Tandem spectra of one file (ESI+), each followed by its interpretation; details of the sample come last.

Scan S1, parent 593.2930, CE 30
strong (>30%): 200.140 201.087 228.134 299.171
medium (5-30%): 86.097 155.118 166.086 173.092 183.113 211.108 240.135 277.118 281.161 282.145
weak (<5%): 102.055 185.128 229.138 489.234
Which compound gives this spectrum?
Likely formula C27H40N6O9 ([M+H]+, ion C27H41N6O9+). Class: Carboxylic acids and derivatives.
Assigned peaks: 299.171 C13H23N4O4+; 282.145 C13H20N3O4+; 281.161 C13H21N4O3+; 277.118 C14H17N2O4+; 240.135 C11H18N3O3+; 228.134 C10H18N3O3+; 211.108 C10H15N2O3+; 201.087 C8H13N2O4+; 200.140 C9H18N3O2+; 185.128 C9H17N2O2+; 183.113 C9H15N2O2+; 173.092 C7H13N2O3+; 166.086 C9H12NO2+; 155.118 C8H15N2O+; 86.097 C5H12N+

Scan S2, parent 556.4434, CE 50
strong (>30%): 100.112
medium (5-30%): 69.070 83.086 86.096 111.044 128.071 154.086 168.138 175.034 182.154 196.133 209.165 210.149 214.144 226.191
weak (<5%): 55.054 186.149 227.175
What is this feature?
Likely formula C29H57N5O5 ([M+H]+, ion C29H58N5O5+). Class: Fatty Acyls.
Assigned peaks: 227.175 C12H23N2O2+; 226.191 C12H24N3O+; 214.144 C11H20NO3+; 210.149 C12H20NO2+; 209.165 C12H21N2O+; 196.133 C11H18NO2+; 186.149 C10H20NO2+; 182.154 C11H20NO+; 175.034 C5H7N2O5+; 168.138 C10H18NO+; 154.086 C8H12NO2+; 128.071 C6H10NO2+; 111.044 C6H7O2+; 100.112 C6H14N+; 86.096 C5H12N+; 83.086 C6H11+; 69.070 C5H9+; 55.054 C4H7+

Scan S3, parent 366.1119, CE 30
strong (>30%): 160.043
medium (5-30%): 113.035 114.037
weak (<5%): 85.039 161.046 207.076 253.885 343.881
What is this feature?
Likely formula C16H19N3O5S ([M+H]+, ion C16H20N3O5S+).
Chance of each structure for C16H19N3O5S [M+H]+: amoxicillin diketopiperazine, CC1(C)SC(C2NC(=O)C(c3ccc(O)cc3)NC2=O)NC1C(=O)O (18%); something else (82%)
Assigned peaks: 160.043 C6H10NO2S+; 114.037 C5H8NS+; 113.035 C4H5N2O2+

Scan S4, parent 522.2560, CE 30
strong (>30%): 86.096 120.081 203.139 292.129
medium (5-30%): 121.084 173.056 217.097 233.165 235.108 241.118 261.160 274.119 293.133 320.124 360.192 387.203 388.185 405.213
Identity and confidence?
Likely formula C24H35N5O8 ([M+H]+, ion C24H36N5O8+).
Assigned peaks: 405.213 C20H29N4O5+; 387.203 C20H27N4O4+; 360.192 C19H26N3O4+; 320.124 C15H18N3O5+; 292.129 C14H18N3O4+; 274.119 C14H16N3O3+; 261.160 C15H21N2O2+; 241.118 C11H17N2O4+; 235.108 C12H15N2O3+; 233.165 C14H21N2O+; 217.097 C12H13N2O2+; 203.139 C9H19N2O3+; 173.056 C6H9N2O4+; 120.081 C8H10N+; 86.096 C5H12N+

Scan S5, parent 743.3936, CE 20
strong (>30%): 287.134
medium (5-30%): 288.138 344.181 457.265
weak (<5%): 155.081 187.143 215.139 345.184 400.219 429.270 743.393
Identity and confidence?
Likely formula C32H54N8O12 ([M+H]+, ion C32H55N8O12+). Class: Carboxylic acids and derivatives.
Assigned peaks: 743.393 C32H55N8O12+ precursor; 344.181 C15H26N3O6+; 215.139 C10H19N2O3+

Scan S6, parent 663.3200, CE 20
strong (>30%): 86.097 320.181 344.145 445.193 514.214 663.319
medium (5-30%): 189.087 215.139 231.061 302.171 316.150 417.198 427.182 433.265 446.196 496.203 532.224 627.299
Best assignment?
Likely formula C27H46N6O13 ([M+H]+, ion C27H47N6O13+).
Assigned peaks: 663.319 C27H47N6O13+ precursor; 627.299 C27H43N6O11+; 532.224 C21H34N5O11+; 514.214 C21H32N5O10+; 496.203 C20H34NO13+; 433.265 C19H37N4O7+; 344.145 C14H22N3O7+; 320.181 C13H26N3O6+; 316.150 C13H22N3O6+; 302.171 C13H24N3O5+; 231.061 C8H11N2O6+; 215.139 C10H19N2O3+; 189.087 C7H13N2O4+; 86.097 C5H12N+

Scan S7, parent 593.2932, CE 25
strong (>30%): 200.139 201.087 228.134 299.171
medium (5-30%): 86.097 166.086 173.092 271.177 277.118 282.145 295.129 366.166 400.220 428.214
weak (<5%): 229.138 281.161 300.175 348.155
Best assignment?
Likely formula C27H40N6O9 ([M+H]+, ion C27H41N6O9+). Class: Carboxylic acids and derivatives.
Assigned peaks: 428.214 C18H30N5O7+; 400.220 C17H30N5O6+; 366.166 C17H24N3O6+; 348.155 C17H22N3O5+; 299.171 C13H23N4O4+; 295.129 C14H19N2O5+; 282.145 C13H20N3O4+; 281.161 C13H21N4O3+; 277.118 C14H17N2O4+; 271.177 C12H23N4O3+; 228.134 C10H18N3O3+; 201.087 C8H13N2O4+; 200.139 C9H18N3O2+; 173.092 C7H13N2O3+; 166.086 C9H12NO2+; 86.097 C5H12N+

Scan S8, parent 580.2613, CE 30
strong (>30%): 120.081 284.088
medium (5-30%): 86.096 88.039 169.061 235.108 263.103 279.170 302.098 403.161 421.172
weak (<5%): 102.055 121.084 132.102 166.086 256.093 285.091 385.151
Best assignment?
Likely formula C26H37N5O10 ([M+H]+, ion C26H38N5O10+).
Chance of each structure for C26H37N5O10 [M+H]+: CC(C)CC(NC(=O)C(Cc1ccccc1)NC(=O)C(CC(=O)O)NC(=O)CNC(=O)C(N)CCC(=O)O)C(=O)O (in silico) (6%); CCC(C)C(NC(=O)C(Cc1ccccc1)NC(=O)C(CC(=O)O)NC(=O)CNC(=O)C(N)CCC(=O)O)C(=O)O (in silico) (4%); something else (90%)
Assigned peaks: 421.172 C19H25N4O7+; 302.098 C11H16N3O7+; 284.088 C11H14N3O6+; 279.170 C15H23N2O3+; 263.103 C13H15N2O4+; 256.093 C10H14N3O5+; 235.108 C12H15N2O3+; 169.061 C7H9N2O3+; 120.081 C8H10N+; 88.039 C3H6NO2+; 86.096 C5H12N+

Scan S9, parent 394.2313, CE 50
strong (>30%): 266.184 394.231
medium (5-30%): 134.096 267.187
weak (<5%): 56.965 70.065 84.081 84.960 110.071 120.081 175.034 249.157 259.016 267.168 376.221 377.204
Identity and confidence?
The ion is C18H33N3NaO5+.
Assigned peaks: 394.231 C18H33N3NaO5+ precursor; 266.184 C12H25N3NaO2+; 134.096 C9H12N+

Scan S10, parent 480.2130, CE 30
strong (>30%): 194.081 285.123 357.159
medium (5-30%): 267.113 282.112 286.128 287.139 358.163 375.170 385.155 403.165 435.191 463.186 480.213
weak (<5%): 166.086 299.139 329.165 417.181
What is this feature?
Likely formula C26H29N3O6 ([M+H]+, ion C26H30N3O6+). Class: Tetrapyrroles and derivatives.
Chance of each structure for C26H29N3O6 [M+H]+: C=CC1=C(C)C(=Cc2[nH]c(Cc3[nH]c(C=O)c(C)c3CCC(=O)O)c(CCC(=O)O)c2C)NC1=O (11%); C=CC1=C(C)C(=O)NC1=Cc1[nH]c(Cc2[nH]c(C=O)c(C)c2CCC(=O)O)c(CCC(=O)O)c1C (9%); something else (80%)
Assigned peaks: 480.213 C26H30N3O6+ precursor; 463.186 C26H27N2O6+; 435.191 C25H27N2O5+; 417.181 C25H25N2O4+; 403.165 C24H23N2O4+; 385.155 C24H21N2O3+; 375.170 C23H23N2O3+; 357.159 C23H21N2O2+; 329.165 C22H21N2O+; 299.139 C17H19N2O3+; 287.139 C16H19N2O3+; 285.123 C16H17N2O3+; 282.112 C17H16NO3+; 267.113 C16H15N2O2+; 194.081 C10H12NO3+; 166.086 C9H12NO2+

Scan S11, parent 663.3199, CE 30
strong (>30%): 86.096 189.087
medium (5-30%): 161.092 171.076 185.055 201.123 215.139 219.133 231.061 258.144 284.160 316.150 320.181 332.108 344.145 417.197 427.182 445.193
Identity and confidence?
Likely formula C27H46N6O13 ([M+H]+, ion C27H47N6O13+). Class: Polypeptides.
Assigned peaks: 344.145 C14H22N3O7+; 332.108 C12H18N3O8+; 320.181 C13H26N3O6+; 316.150 C13H22N3O6+; 284.160 C13H22N3O4+; 258.144 C11H20N3O4+; 231.061 C8H11N2O6+; 219.133 C9H19N2O4+; 215.139 C10H19N2O3+; 201.123 C9H17N2O3+; 189.087 C7H13N2O4+; 185.055 C7H9N2O4+; 171.076 C7H11N2O3+; 161.092 C6H13N2O3+; 86.096 C5H12N+

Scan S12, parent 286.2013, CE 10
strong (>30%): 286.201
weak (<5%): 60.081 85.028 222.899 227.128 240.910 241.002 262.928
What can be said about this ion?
The ion is C15H28NO4+. Class: Fatty Acyls.
Assigned peaks: 286.201 C15H28NO4+ precursor; 227.128 C12H19O4+; 85.028 C4H5O2+; 60.081 C3H10N+

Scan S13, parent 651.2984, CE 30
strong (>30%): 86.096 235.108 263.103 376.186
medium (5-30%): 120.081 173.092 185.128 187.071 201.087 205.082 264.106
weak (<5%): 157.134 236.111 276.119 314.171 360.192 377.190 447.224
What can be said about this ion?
Likely formula C29H42N6O11 ([M+H]+, ion C29H43N6O11+). Class: Polypeptides.
Chance of each structure for C29H42N6O11 [M+H]+: CC(C)CC(NC(=O)C(Cc1ccccc1)NC(=O)C(N)CC(=O)O)C(=O)NC(C)C(=O)NC(CCC(=O)O)C(=O)NCC(=O)O (in silico) (14%); something else (86%)
Assigned peaks: 376.186 C19H26N3O5+; 276.119 C10H18N3O6+; 263.103 C13H15N2O4+; 235.108 C12H15N2O3+; 205.082 C7H13N2O5+; 201.087 C8H13N2O4+; 187.071 C7H11N2O4+; 185.128 C9H17N2O2+; 173.092 C7H13N2O3+; 157.134 C8H17N2O+; 120.081 C8H10N+; 86.096 C5H12N+

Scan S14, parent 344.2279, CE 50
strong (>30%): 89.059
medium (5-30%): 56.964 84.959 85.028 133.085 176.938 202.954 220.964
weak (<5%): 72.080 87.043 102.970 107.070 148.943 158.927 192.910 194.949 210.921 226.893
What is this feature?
heptaethylene glycol, OCCOCCOCCOCCOCCOCCOCCO; C14H30O8, [M+NH4]+. No standard was run. Class: Organooxygen compounds.
Chance of each structure for C14H30O8 [M+NH4]+: heptaethylene glycol, OCCOCCOCCOCCOCCOCCOCCO (100%); something else (0%)
Assigned peaks: 133.085 C6H13O3+ from *CCOCCOCCO; 89.059 C4H9O2+ from *CCOCCO; 87.043 C4H7O2+; 85.028 C4H5O2+

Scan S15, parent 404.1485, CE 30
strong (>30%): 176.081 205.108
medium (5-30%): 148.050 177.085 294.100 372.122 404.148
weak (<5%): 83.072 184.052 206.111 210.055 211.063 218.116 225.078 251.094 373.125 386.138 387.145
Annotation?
Likely formula C19H22ClN5O3 ([M+H]+, ion C19H23ClN5O3+).
Assigned peaks: 404.148 C19H23ClN5O3+ precursor; 372.122 C18H19ClN5O2+; 294.100 C14H17ClN3O2+; 205.108 C10H13N4O+; 176.081 C9H10N3O+; 148.050 C7H6N3O+

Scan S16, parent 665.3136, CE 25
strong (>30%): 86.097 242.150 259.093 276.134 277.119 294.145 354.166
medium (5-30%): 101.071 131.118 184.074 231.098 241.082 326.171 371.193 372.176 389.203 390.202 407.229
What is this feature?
Likely formula C30H44N6O11 ([M+H]+, ion C30H45N6O11+). Class: Carboxylic acids and derivatives.
Chance of each structure for C30H44N6O11 [M+H]+: CC(C)CC(NC(=O)C(CCC(=O)O)NC(=O)C(N)CCC(=O)O)C(=O)NC(CCC(N)=O)C(=O)NC(Cc1ccccc1)C(=O)O (in silico) (15%); something else (85%)
Assigned peaks: 407.229 C20H31N4O5+; 390.202 C20H28N3O5+; 372.176 C16H26N3O7+; 371.193 C16H27N4O6+; 354.166 C16H24N3O6+; 326.171 C15H24N3O5+; 294.145 C14H20N3O4+; 277.119 C14H17N2O4+; 276.134 C14H18N3O3+; 259.093 C10H15N2O6+; 242.150 C11H20N3O3+; 241.082 C10H13N2O5+; 231.098 C9H15N2O5+; 131.118 C6H15N2O+; 101.071 C4H9N2O+; 86.097 C5H12N+

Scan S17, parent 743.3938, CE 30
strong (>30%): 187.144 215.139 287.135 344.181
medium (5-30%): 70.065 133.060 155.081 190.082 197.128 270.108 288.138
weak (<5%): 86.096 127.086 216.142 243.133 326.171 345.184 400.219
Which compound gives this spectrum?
Likely formula C32H54N8O12 ([M+H]+, ion C32H55N8O12+). Class: Carboxylic acids and derivatives.
Assigned peaks: 344.181 C15H26N3O6+; 270.108 C11H16N3O5+; 215.139 C10H19N2O3+; 197.128 C10H17N2O2+; 190.082 C6H12N3O4+; 187.144 C9H19N2O2+; 155.081 C7H11N2O2+; 133.060 C4H9N2O3+; 70.065 C4H8N+

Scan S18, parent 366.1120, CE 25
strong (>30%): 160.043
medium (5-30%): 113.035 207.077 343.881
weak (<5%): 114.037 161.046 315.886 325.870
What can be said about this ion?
Likely formula C16H19N3O5S ([M+H]+, ion C16H20N3O5S+). Class: Peptidomimetics.
Chance of each structure for C16H19N3O5S [M+H]+: amoxicillin diketopiperazine, CC1(C)SC(C2NC(=O)C(c3ccc(O)cc3)NC2=O)NC1C(=O)O (18%); something else (82%)
Assigned peaks: 207.077 C10H11N2O3+; 160.043 C6H10NO2S+; 113.035 C4H5N2O2+

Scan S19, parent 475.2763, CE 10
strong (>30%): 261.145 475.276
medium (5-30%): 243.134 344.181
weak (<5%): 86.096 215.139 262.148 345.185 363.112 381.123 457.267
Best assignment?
Likely formula C21H38N4O8 ([M+H]+, ion C21H39N4O8+).
Assigned peaks: 475.276 C21H39N4O8+ precursor; 457.267 C21H37N4O7+; 344.181 C15H26N3O6+; 261.145 C11H21N2O5+; 243.134 C11H19N2O4+; 215.139 C10H19N2O3+

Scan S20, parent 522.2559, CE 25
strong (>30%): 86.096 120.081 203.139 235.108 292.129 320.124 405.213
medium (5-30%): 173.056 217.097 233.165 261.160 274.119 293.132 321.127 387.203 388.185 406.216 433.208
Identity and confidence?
Likely formula C24H35N5O8 ([M+H]+, ion C24H36N5O8+).
Assigned peaks: 433.208 C21H29N4O6+; 405.213 C20H29N4O5+; 388.185 C17H28N2O8+•; 320.124 C15H18N3O5+; 292.129 C14H18N3O4+; 274.119 C14H16N3O3+; 261.160 C15H21N2O2+; 235.108 C12H15N2O3+; 233.165 C14H21N2O+; 217.097 C12H13N2O2+; 203.139 C9H19N2O3+; 173.056 C6H9N2O4+; 120.081 C8H10N+; 86.096 C5H12N+

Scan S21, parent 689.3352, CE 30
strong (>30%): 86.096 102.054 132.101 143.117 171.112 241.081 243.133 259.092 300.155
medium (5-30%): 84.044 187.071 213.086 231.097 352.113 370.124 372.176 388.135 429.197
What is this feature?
Likely formula C29H48N6O13 ([M+H]+, ion C29H49N6O13+).
Assigned peaks: 388.135 C15H22N3O9+; 372.176 C16H26N3O7+; 370.124 C15H20N3O8+; 352.113 C15H18N3O7+; 300.155 C13H22N3O5+; 259.092 C10H15N2O6+; 243.133 C11H19N2O4+; 241.081 C10H13N2O5+; 231.097 C9H15N2O5+; 213.086 C9H13N2O4+; 187.071 C7H11N2O4+; 171.112 C8H15N2O2+; 143.117 C7H15N2O+; 132.101 C6H14NO2+; 102.054 C4H8NO2+; 86.096 C5H12N+; 84.044 C4H6NO+

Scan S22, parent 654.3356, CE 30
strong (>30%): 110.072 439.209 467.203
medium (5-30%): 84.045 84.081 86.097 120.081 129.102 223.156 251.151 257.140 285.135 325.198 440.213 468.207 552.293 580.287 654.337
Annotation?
Likely formula C31H43N9O7 ([M+H]+, ion C31H44N9O7+).
Chance of each structure for C31H43N9O7 [M+H]+: CC(C)CC(NC(=O)C(Cc1cnc[nH]1)NC(=O)C(Cc1ccccc1)NC(=O)C(C)NC(=O)C1CCC(=O)N1)C(=O)NCC(N)=O (in silico) (12%); CCC(C)C(NC(=O)C(Cc1cnc[nH]1)NC(=O)C(Cc1ccccc1)NC(=O)C(C)NC(=O)C1CCC(=O)N1)C(=O)NCC(N)=O (in silico) (3%); something else (85%)
Assigned peaks: 654.337 C31H44N9O7+ precursor; 580.287 C29H38N7O6+; 552.293 C28H38N7O5+; 467.203 C23H27N6O5+; 439.209 C22H27N6O4+; 325.198 C14H25N6O3+; 285.135 C15H17N4O2+; 257.140 C14H17N4O+; 251.151 C12H19N4O2+; 223.156 C11H19N4O+; 129.102 C6H13N2O+; 120.081 C8H10N+; 110.072 C5H8N3+; 86.097 C5H12N+; 84.081 C5H10N+; 84.045 C4H6NO+

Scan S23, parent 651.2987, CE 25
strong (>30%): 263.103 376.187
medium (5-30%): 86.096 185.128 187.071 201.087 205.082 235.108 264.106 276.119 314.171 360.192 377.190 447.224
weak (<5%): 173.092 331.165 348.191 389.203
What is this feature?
Likely formula C29H42N6O11 ([M+H]+, ion C29H43N6O11+). Class: Polypeptides.
Chance of each structure for C29H42N6O11 [M+H]+: CC(C)CC(NC(=O)C(Cc1ccccc1)NC(=O)C(N)CC(=O)O)C(=O)NC(C)C(=O)NC(CCC(=O)O)C(=O)NCC(=O)O (in silico) (14%); something else (86%)
Assigned peaks: 376.187 C19H26N3O5+; 360.192 C19H26N3O4+; 348.191 C18H26N3O4+; 314.171 C14H24N3O5+; 276.119 C10H18N3O6+; 263.103 C13H15N2O4+; 235.108 C12H15N2O3+; 205.082 C7H13N2O5+; 201.087 C8H13N2O4+; 187.071 C7H11N2O4+; 185.128 C9H17N2O2+; 86.096 C5H12N+

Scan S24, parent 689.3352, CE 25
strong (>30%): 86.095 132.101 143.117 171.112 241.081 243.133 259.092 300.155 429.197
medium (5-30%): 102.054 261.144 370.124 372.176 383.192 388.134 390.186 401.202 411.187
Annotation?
Likely formula C29H48N6O13 ([M+H]+, ion C29H49N6O13+).
Assigned peaks: 390.186 C16H28N3O8+; 388.134 C15H22N3O9+; 372.176 C16H26N3O7+; 370.124 C15H20N3O8+; 300.155 C13H22N3O5+; 261.144 C11H21N2O5+; 259.092 C10H15N2O6+; 243.133 C11H19N2O4+; 241.081 C10H13N2O5+; 171.112 C8H15N2O2+; 143.117 C7H15N2O+; 132.101 C6H14NO2+; 102.054 C4H8NO2+; 86.095 C5H12N+

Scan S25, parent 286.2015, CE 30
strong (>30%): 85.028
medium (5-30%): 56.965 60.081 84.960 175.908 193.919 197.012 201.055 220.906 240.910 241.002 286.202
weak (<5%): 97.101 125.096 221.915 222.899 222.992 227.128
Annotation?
The ion is C15H28NO4+. Class: Fatty Acyls.
Assigned peaks: 286.202 C15H28NO4+ precursor; 227.128 C12H19O4+; 125.096 C8H13O+; 97.101 C7H13+; 85.028 C4H5O2+; 60.081 C3H10N+

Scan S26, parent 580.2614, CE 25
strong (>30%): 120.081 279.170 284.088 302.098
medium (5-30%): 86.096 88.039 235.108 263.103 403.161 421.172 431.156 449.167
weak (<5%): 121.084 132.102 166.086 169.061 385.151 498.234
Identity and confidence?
Likely formula C26H37N5O10 ([M+H]+, ion C26H38N5O10+). Class: Polypeptides.
Chance of each structure for C26H37N5O10 [M+H]+: CC(C)CC(NC(=O)C(Cc1ccccc1)NC(=O)C(CC(=O)O)NC(=O)CNC(=O)C(N)CCC(=O)O)C(=O)O (in silico) (6%); CCC(C)C(NC(=O)C(Cc1ccccc1)NC(=O)C(CC(=O)O)NC(=O)CNC(=O)C(N)CCC(=O)O)C(=O)O (in silico) (4%); something else (90%)
Assigned peaks: 449.167 C20H25N4O8+; 431.156 C20H23N4O7+; 421.172 C19H25N4O7+; 385.151 C19H21N4O5+; 302.098 C11H16N3O7+; 284.088 C11H14N3O6+; 279.170 C15H23N2O3+; 263.103 C13H15N2O4+; 235.108 C12H15N2O3+; 169.061 C7H9N2O3+; 120.081 C8H10N+; 88.039 C3H6NO2+; 86.096 C5H12N+

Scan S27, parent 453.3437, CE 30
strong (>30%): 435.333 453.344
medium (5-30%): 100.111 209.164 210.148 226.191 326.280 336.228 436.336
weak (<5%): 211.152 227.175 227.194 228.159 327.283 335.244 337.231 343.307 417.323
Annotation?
The ion is C24H45N4O4+. Class: Lactams.
Assigned peaks: 453.344 C24H45N4O4+ precursor; 435.333 C24H43N4O3+; 336.228 C18H30N3O3+; 326.280 C18H36N3O2+; 226.191 C12H24N3O+; 210.148 C12H20NO2+; 209.164 C12H21N2O+; 100.111 C6H14N+

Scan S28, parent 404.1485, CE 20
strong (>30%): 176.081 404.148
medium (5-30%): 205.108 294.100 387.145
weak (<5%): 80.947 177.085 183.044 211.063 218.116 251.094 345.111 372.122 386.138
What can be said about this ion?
Likely formula C19H22ClN5O3 ([M+H]+, ion C19H23ClN5O3+).
Assigned peaks: 404.148 C19H23ClN5O3+ precursor; 387.145 C19H22ClN5O2+•; 386.138 C19H21ClN5O2+; 372.122 C18H19ClN5O2+; 294.100 C14H17ClN3O2+; 218.116 C8H17ClN5+; 205.108 C10H13N4O+; 176.081 C9H10N3O+

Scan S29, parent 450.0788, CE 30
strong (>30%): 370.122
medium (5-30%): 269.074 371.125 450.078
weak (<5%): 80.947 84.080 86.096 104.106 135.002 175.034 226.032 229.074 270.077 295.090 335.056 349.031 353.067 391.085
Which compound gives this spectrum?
Likely formula C19H19N3O6S2 ([M+H]+, ion C19H20N3O6S2+). Class: Benzothiazepines.
Assigned peaks: 450.078 C19H20N3O6S2+ precursor; 370.122 C19H20N3O3S+; 269.074 C15H13N2OS+; 84.080 C5H10N+

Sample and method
Organism listed for the study: Homo sapiens
Study: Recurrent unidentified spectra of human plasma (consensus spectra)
